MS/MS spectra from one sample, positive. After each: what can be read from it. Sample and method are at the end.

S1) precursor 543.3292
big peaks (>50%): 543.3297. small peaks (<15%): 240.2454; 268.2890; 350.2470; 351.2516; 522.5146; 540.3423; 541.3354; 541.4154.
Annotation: No confident match or formula. Observed at 9.7 min.

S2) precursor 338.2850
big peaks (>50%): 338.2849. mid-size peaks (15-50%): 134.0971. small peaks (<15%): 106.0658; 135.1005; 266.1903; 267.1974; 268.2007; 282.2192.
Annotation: Ion formula C24H36N+; adduct and structure open. Class: Benzene and substituted derivatives. Estimated probability 1.00. Observed at 9.8 min.

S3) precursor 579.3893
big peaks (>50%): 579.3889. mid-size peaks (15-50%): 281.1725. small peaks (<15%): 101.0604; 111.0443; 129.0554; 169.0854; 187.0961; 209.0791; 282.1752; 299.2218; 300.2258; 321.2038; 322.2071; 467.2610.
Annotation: Ion C31H56NaO8+, likely [M+Na]+ of C31H56O8; structure open. Estimated probability 0.98. Observed at 10.2 min.

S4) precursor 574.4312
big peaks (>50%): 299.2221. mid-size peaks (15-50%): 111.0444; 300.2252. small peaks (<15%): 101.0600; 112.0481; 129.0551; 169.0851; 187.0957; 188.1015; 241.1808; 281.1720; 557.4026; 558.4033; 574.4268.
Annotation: Ion C31H60NO8+, likely [M+NH4]+ of C31H56O8; structure open. Estimated probability 0.92. Observed at 10.2 min.

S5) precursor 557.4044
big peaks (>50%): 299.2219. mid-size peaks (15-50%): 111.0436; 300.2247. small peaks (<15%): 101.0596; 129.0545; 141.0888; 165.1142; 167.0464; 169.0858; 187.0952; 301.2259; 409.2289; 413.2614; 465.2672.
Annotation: Ion formula C31H57O8+; adduct and structure open. This ion alone may not settle the call. Estimated probability 0.94. Observed at 10.2 min.

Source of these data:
Organism: Cyanobacteria
Mass spectrometer: maXis
Study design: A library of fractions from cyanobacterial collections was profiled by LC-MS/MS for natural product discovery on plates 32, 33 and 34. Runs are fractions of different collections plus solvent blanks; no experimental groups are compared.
Study: Cyanobacteria Plate 32 33 34
Keywords: cyanobacterial extracts
MassIVE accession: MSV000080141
